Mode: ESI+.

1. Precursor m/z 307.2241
strong (>30%): 249.1828 [C14H26NaO2+ (C3H6O lost)] 307.2237 [precursor]
medium (5-30%): 80.9481 192.1393 265.1602 267.1786 289.2163
weak (<5%): 71.0858 [C5H11+] 81.0701 [C6H9+] 95.0852 [C7H11+] 109.1012 [C8H13+ (C9H19NaO3 lost)] 121.1009 [C9H13+ (C8H19NaO3 lost)] 161.1328 [C12H17+ (C5H15NaO3 lost)] 170.1183
Annotation?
The ion is C17H32NaO3+. This ion alone may not settle the call. RT 3.8 min.

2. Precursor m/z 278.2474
strong (>30%): 57.0703 [C4H9+] 67.0546 [C5H7+] 81.0701 [C6H9+ (C12H23NO lost)] 93.0698 [C7H9+ (C11H23NO lost)] 95.0855 [C7H11+ (C11H21NO lost)] 107.0853 [C8H11+ (C10H21NO lost)] 109.1013 [C8H13+ (C10H19NO lost)] 121.1010 [C9H13+ (C9H19NO lost)] 135.1169 [C10H15+ (C8H17NO lost)] 149.0236 261.2213 [C18H29O+ (NH3 lost)]
medium (5-30%): 69.0703 [C5H9+] 123.1168 [C9H15+ (C9H17NO lost)] 173.1315
Identity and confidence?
The ion is C18H32NO+. RT 4.0 min.

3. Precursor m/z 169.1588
strong (>30%): 57.0705 [C4H9+ (C7H12O lost)] 59.0497 [C3H7O+ (C8H14 lost)] 69.0703 [C5H9+ (C6H12O lost)] 83.0858 [C6H11+ (C5H10O lost)] 95.0857 [C7H11+ (C4H10O lost)] 111.1169 [C8H15+ (C3H6O lost)] 151.1481 [C11H19+ (H2O lost)] 169.1589 [precursor]
medium (5-30%): 55.0549 [C4H7+ (C7H14O lost)] 81.0702 [C6H9+ (C5H12O lost)] 109.1014 [C8H13+ (C3H8O lost)] 113.0967 [C7H13O+ (C4H8 lost)] 123.1172 [C9H15+ (C2H6O lost)] 125.1075
Which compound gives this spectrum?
C11H21O+; most likely C11H20O as [M+H]+. No structure assigned. RT 4.0 min.
Possible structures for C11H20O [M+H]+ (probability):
  4,4,7-trimethyloct-6-en-2-one, CC(=O)CC(C)(C)CC=C(C)C 0.33
  4,8-dimethylnon-7-en-2-one, CC(=O)CC(C)CCC=C(C)C 0.09
  4,7-dimethylnon-5-en-2-one, CCC(C)C=CC(C)CC(C)=O 0.07
  5,7-dimethylnon-5-en-2-one, CCC(C)C=C(C)CCC(C)=O 0.06
  something else 0.45

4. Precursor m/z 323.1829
strong (>30%): 155.0317 [C5H8NaO4+ (C11H20O lost)] 305.2106 323.1828 [precursor]
medium (5-30%): 57.0704 [C4H9+] 80.9481 81.0704 [C6H9+] 88.1123 93.0699 [C7H9+] 95.0857 [C7H11+] 107.0863 [C8H11+] 109.1013 [C8H13+] 149.1325 [C11H17+ (C5H11NaO5 lost)] 249.1488 [C15H21O3+ (CH7NaO2 lost)] 250.1808
Which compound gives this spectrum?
The ion is C16H28NaO5+. This ion alone may not settle the call. RT 4.1 min.

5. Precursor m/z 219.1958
strong (>30%): 55.0548 [C4H7+ (C8H20O3 lost)] 57.0704 [C4H9+ (C8H18O3 lost)] 89.0598 101.0962 [C6H13O+ (C6H14O2 lost)]
medium (5-30%): 83.0857 [C6H11+ (C6H16O3 lost)] 107.0704 [C4H11O3+ (C8H16 lost)] 145.1223 [C8H17O2+ (C4H10O lost)]
weak (<5%): 163.1334 [C8H19O3+ (C4H8 lost)]
What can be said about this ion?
The ion is C12H27O3+. RT 4.1 min.

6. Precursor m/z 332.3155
strong (>30%): 284.2946 [C18H38NO+ (CH4O2 lost)] 332.3159 [precursor]
medium (5-30%): 56.0500 [C3H6N+] 58.0656 [C3H8N+] 74.0603 [C3H8NO+] 88.0758 [C4H10NO+] 118.0863 [C5H12NO2+] 122.0812 [C4H12NO3+]
weak (<5%): 57.0704 [C4H9+] 71.0859 [C5H11+] 86.0602 [C4H8NO+] 276.1589 285.2979 314.3046 [C19H40NO2+ (H2O lost)]
What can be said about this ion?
The ion is C19H42NO3+. RT 4.2 min.
Possible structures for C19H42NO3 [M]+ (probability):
  CCCCCCCCCCCCCCC[N+](O)(CCO)CCO (in silico) 0.14
  something else 0.86

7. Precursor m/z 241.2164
strong (>30%): 57.0703 [C4H9+ (C11H20O2 lost)] 69.0703 [C5H9+ (C10H20O2 lost)] 81.0702 [C6H9+ (C9H20O2 lost)] 95.0857 [C7H11+ (C8H18O2 lost)] 109.1013 [C8H13+ (C7H16O2 lost)] 121.1012 [C9H13+ (C6H16O2 lost)] 123.1169 [C9H15+ (C6H14O2 lost)] 135.1168 149.1328 205.1949 [C15H25+ (2 H2O lost)]
medium (5-30%): 83.0857 [C6H11+ (C9H18O2 lost)] 97.1011 [C7H13+ (C8H16O2 lost)] 107.0856 [C8H11+ (C7H18O2 lost)] 163.1480 [C12H19+ (C3H10O2 lost)]
Which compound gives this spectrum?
C15H29O2+; most likely C15H28O2 as [M+H]+. No structure assigned. RT 4.2 min.

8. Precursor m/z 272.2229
strong (>30%): 57.0704 [C4H9+] 90.0551 [C3H8NO2+ (C12H22O lost)] 255.1955 [C15H27O3+ (NH3 lost)]
medium (5-30%): 55.0550 [C4H7+] 69.0703 [C5H9+] 71.0859 [C5H11+] 77.0060 81.0703 [C6H9+ (C9H21NO3 lost)] 83.0856 [C6H11+ (C9H19NO3 lost)] 95.0855 [C7H11+ (C8H19NO3 lost)] 97.1011 [C7H13+ (C8H17NO3 lost)] 109.1014 [C8H13+ (C7H17NO3 lost)] 111.1168 [C8H15+ (C7H15NO3 lost)] 123.1170 [C9H15+ (C6H15NO3 lost)]
Which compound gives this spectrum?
The ion is C15H30NO3+. RT 4.3 min.

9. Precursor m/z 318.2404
strong (>30%): 318.2409 [precursor]
medium (5-30%): 88.0758 [C4H10NO+] 106.0865 [C4H12NO2+] 107.0902
weak (<5%): 59.0610 69.0700 [C5H9+] 70.0654 [C4H8N+] 80.9482 82.9453 83.0859 [C6H11+] 95.0857 [C7H11+] 256.2377 272.2116 299.2763
What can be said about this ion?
The ion is C18H33NNaO2+. This ion alone may not settle the call. RT 4.4 min.

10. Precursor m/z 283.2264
strong (>30%): 67.0546 [C5H7+] 81.0701 [C6H9+] 95.0856 [C7H11+ (C10H20O3 lost)] 109.1013 [C8H13+ (C9H18O3 lost)] 123.1170 [C9H15+ (C8H16O3 lost)] 265.2167 [C17H29O2+ (H2O lost)]
medium (5-30%): 57.0704 [C4H9+] 69.0703 [C5H9+] 83.0858 [C6H11+] 107.0855 [C8H11+ (C9H20O3 lost)] 111.0805 [C7H11O+ (C10H20O2 lost)] 121.1014 [C9H13+ (C8H18O3 lost)] 135.1171 [C10H15+ (C7H16O3 lost)] 169.1223 [C10H17O2+ (C7H14O lost)]
Best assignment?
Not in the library, but it fragments like FA 16:1 offset by +27.9949 = +CO. That gives C17H30O3 ([M+H]+). The scaffold is a hypothesis. RT 4.4 min.

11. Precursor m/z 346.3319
strong (>30%): 298.3100 [C19H40NO+ (CH4O2 lost)] 346.3321 [precursor]
medium (5-30%): 74.0603 [C3H8NO+] 88.0758 [C4H10NO+] 122.0812 [C4H12NO3+] 328.2843
weak (<5%): 56.0500 [C3H6N+] 57.0704 [C4H9+] 58.0656 [C3H8N+] 71.0859 [C5H11+] 92.0706 [C3H10NO2+] 118.0863 [C5H12NO2+] 299.3136 328.3215 [C20H42NO2+ (H2O lost)]
What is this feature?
The ion is C20H44NO3+. RT 4.5 min.
Possible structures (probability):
  N,N-bis(2-hydroxyethyl)hexadecan-1-amine oxide, CCCCCCCCCCCCCCCC[N+]([O-])(CCO)CCO as [M+H]+ 0.07
  CCCCCCCCCCCCCCCC[N+](CO)(CO)CCO as [M]+ (in silico) 0.03
  something else 0.90

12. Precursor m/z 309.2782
strong (>30%): 80.9479 95.0855 [C7H11+] 109.1013 [C8H13+] 195.1382 [C12H19O2+ (C8H18 lost)]
medium (5-30%): 55.0548 [C4H7+] 57.0705 [C4H9+] 69.0704 [C5H9+] 81.0701 [C6H9+] 83.0858 [C6H11+] 123.1168 [C9H15+ (C11H22O2 lost)] 135.1176 [C10H15+ (C10H22O2 lost)] 137.1326 [C10H17+ (C10H20O2 lost)] 149.1328 [C11H17+ (C9H20O2 lost)] 151.1481 [C11H19+ (C9H18O2 lost)]
Identity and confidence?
The ion is C20H37O2+. RT 4.5 min.
Possible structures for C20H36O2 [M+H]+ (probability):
  Sclareol, C=CC(C)(O)CCC1C(C)(O)CCC2C(C)(C)CCCC21C 0.14
  something else 0.86

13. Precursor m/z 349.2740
strong (>30%): 179.1433 [C12H19O+ (C10H18O2 lost)] 349.2740 [precursor]
medium (5-30%): 67.0546 [C5H7+] 69.0703 [C5H9+] 81.0702 [C6H9+] 95.0856 [C7H11+] 123.0806 151.1121 [C10H15O+ (C12H22O2 lost)] 293.2107 331.2626 [C22H35O2+ (H2O lost)]
weak (<5%): 62.0605 107.0856 [C8H11+] 109.0648 [C7H9O+] 119.0857 [C9H11+]
What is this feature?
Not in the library, but it fragments like FA 18:3;O offset by +54.0470 = +C4H6. That gives C22H36O3 ([M+H]+). The formula is firmer than the structure. RT 4.8 min.

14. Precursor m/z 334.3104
strong (>30%): 57.0704 [C4H9+] 67.0546 [C5H7+] 80.9480 81.0701 [C6H9+] 91.0544 [C7H7+] 95.0856 [C7H11+] 109.1011 [C8H13+] 123.1171 [C9H15+] 279.1960 317.2834 [C22H37O+ (NH3 lost)]
medium (5-30%): 58.0658 69.0703 [C5H9+] 177.1272 [C12H17O+ (C10H23N lost)] 241.2729
Which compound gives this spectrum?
The ion is C22H40NO+. RT 4.8 min.

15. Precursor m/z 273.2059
strong (>30%): 111.0441 [C6H7O2+ (C9H22O2 lost)] 143.0704 [C7H11O3+ (C8H18O lost)] 161.0811 [C7H13O4+ (C8H16 lost)]
medium (5-30%): 55.0548 [C4H7+] 57.0704 [C4H9+] 69.0702 [C5H9+] 71.0860 [C5H11+] 77.0058 83.0857 [C6H11+ (C9H18O4 lost)] 85.0651 [C5H9O+ (C10H20O3 lost)] 97.0649 [C6H9O+ (C9H20O3 lost)] 97.1013 [C7H13+ (C8H16O4 lost)] 115.0755 [C6H11O2+ (C9H18O2 lost)] 129.0545 [C6H9O3+ (C9H20O lost)]
Best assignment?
C15H29O4+; most likely C15H28O4 as [M+H]+. No structure assigned. RT 4.8 min.

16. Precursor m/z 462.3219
strong (>30%): 233.1904 [C16H25O+] 301.1792 [C19H25O3+ (C8H19NO2 lost)] 357.2437 [C23H33O3+ (C4H11NO2 lost)]
medium (5-30%): 57.0704 [C4H9+] 80.9480 89.0597 139.0762 [C8H11O2+] 213.1126 [C11H17O4+] 225.1649 [C17H21+] 234.1947 450.2946
What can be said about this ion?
Tentative composition C27H44NO5+. RT 4.9 min.

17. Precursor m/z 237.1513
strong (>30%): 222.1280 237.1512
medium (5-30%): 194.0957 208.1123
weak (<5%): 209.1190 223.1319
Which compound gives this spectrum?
Unknown. RT 4.9 min.

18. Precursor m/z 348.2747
strong (>30%): 89.0234 [C3H5O3+] 145.0862 [C7H13O3+]
medium (5-30%): 57.0704 [C4H9+] 80.9481 81.0702 [C6H9+]
weak (<5%): 95.0853 [C7H11+] 109.1011 [C8H13+] 123.1170 [C9H15+]
What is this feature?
C18H38NO5+; most likely C18H34O5 as [M+NH4]+. No structure assigned. RT 5.0 min.

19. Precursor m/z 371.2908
strong (>30%): 136.1123 [C9H14N+] 155.1069 [C9H15O2+] 182.1178 [C10H16NO2+ (C10H23NO2 lost)] 200.1283 [C10H18NO3+ (C10H21NO lost)]
medium (5-30%): 57.0704 [C4H9+] 71.0859 [C5H11+] 95.0856 [C7H11+] 109.1014 [C8H13+] 121.1012 [C9H13+] 137.0962 [C9H13O+] 164.1073 [C10H14NO+] 201.1317 242.1388 [C12H20NO4+ (C8H19N lost)] 312.2524 [C18H34NO3+ (C2H5NO lost)]
Best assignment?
The ion is C20H39N2O4+. Likely class: Fatty Acyls. RT 5.0 min.

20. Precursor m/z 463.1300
strong (>30%): 223.0641 225.0433 299.0613
medium (5-30%): 73.0472 91.0575 [C4H11S+] 149.0452 167.0558 227.0224 281.0500 283.0304 285.0098 297.0820 [C20H10FN2+ (C3H12F2O3S lost)] 300.0620 355.0699
What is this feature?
The ion is C23H22F3N2O3S+. RT 5.2 min.

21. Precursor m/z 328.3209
strong (>30%): 69.0702 [C5H9+] 83.0857 [C6H11+] 95.0856 [C7H11+] 97.1014 [C7H13+] 109.1013 [C8H13+] 111.1169 [C8H15+] 123.1170 [C9H15+] 137.1327 [C10H17+ (C10H25NO2 lost)] 149.1328 [C11H17+ (C9H25NO2 lost)] 151.1484 [C11H19+ (C9H23NO2 lost)] 311.2943 [C20H39O2+ (NH3 lost)]
medium (5-30%): 80.9480 81.0700 [C6H9+] 165.1639 [C12H21+ (C8H21NO2 lost)]
Which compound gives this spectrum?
C20H42NO2+; most likely C20H38O2 as [M+NH4]+. No structure assigned. RT 5.2 min.

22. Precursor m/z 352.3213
strong (>30%): 67.0546 [C5H7+] 81.0701 [C6H9+] 83.0857 [C6H11+] 95.0857 [C7H11+] 109.1013 [C8H13+] 335.2944 [C22H39O2+ (NH3 lost)]
medium (5-30%): 69.0702 [C5H9+] 89.0599 97.1013 [C7H13+] 121.1014 [C9H13+] 123.1171 [C9H15+] 135.1169 [C10H15+] 317.2835 [C22H37O+ (H2O + NH3 lost)] 352.3211 [precursor]
Best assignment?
The ion is C22H42NO2+. RT 5.2 min.

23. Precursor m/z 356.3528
strong (>30%): 57.0704 [C4H9+] 69.0702 [C5H9+] 81.0702 [C6H9+] 83.0857 [C6H11+] 95.0858 [C7H11+] 97.1012 [C7H13+] 109.1013 [C8H13+] 303.3051 [C22H39+ (2 H2O + NH3 lost)] 321.3150 [C22H41O+ (H2O + NH3 lost)] 338.3414 [C22H44NO+ (H2O lost)]
medium (5-30%): 71.0859 [C5H11+] 80.9482 111.1169 [C8H15+] 121.1013 [C9H13+]
Which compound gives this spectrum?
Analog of FA 22:1; mass difference +17.0265, +H3N. Ion formula C22H46NO2+. Reads as ammonia added, most simply the ammonium adduct of the same compound. Treat the relationship as a lead only. RT 5.3 min.

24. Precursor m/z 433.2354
strong (>30%): 199.0731 [C11H12NaO2+]
medium (5-30%): 57.0704 [C4H9+] 65.9468 80.9483 101.9244 171.1141 201.9536 269.1535 [C18H21O2+ (C8H13NaO2 lost)] 293.0860 433.2381 [precursor]
weak (<5%): 65.9429 86.9412
Identity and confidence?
C26H34NaO4+; most likely C26H34O4 as [M+Na]+. No structure assigned. This ion alone may not settle the call. RT 5.5 min.

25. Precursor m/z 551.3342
strong (>30%): 343.2642 [C23H35O2+] 425.2669 551.3351 [precursor]
medium (5-30%): 57.0705 [C4H9+] 57.9018 80.9482 112.0010 134.0585 231.1383 [C15H19O2+] 287.1996 365.2461 370.8765 385.2756 [C25H37O3+ (C7H11NaO3 lost)] 427.7281
Identity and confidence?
C32H48NaO6+; most likely C32H48O6 as [M+Na]+. No structure assigned. RT 5.6 min.

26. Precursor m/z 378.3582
strong (>30%): 57.0704 [C4H9+] 89.0598 133.0864 151.0967 [C6H15O4+]
medium (5-30%): 71.0860 [C5H11+] 73.0288 [C3H5O2+] 80.9482 85.1014 [C6H13+] 107.0704 [C4H11O3+]
Best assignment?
C21H48NO4+; most likely C21H44O4 as [M+NH4]+. No structure assigned. RT 5.7 min.
Possible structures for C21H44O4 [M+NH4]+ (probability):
  2-[2-(2-pentadecoxyethoxy)ethoxy]ethanol, CCCCCCCCCCCCCCCOCCOCCOCCO 0.55
  something else 0.45

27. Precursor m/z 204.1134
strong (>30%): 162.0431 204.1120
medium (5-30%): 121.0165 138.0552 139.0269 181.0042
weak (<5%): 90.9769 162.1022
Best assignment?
Unassigned. RT 7.1 min.

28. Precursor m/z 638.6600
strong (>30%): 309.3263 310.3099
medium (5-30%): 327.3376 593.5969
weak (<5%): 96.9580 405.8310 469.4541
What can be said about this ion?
No confident match or formula. RT 7.1 min.

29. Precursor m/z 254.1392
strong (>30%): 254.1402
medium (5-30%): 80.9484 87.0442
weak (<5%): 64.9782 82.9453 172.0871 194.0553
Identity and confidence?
Unassigned. RT 7.3 min.

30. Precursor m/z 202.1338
strong (>30%): 202.1339 [precursor]
medium (5-30%): 128.1433 161.1072 [C10H13N2+ (C2H3N lost)] 162.1032 [C9H12N3+ (C3H4 lost)]
weak (<5%): 59.0610 [C2H7N2+ (C10H9N lost)] 70.8787 82.9451 162.1159 [C10H14N2+•] 186.1026 [C11H12N3+ (CH4 lost)]
Which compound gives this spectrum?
The ion is C12H16N3+. RT 8.2 min.

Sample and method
Source given for the study: environmental samples
Instrument: Q Exactive
Preparation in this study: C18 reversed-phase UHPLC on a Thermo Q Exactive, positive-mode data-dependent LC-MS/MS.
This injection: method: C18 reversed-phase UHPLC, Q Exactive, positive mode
Study: EMP 500 Metabolomics
Tags: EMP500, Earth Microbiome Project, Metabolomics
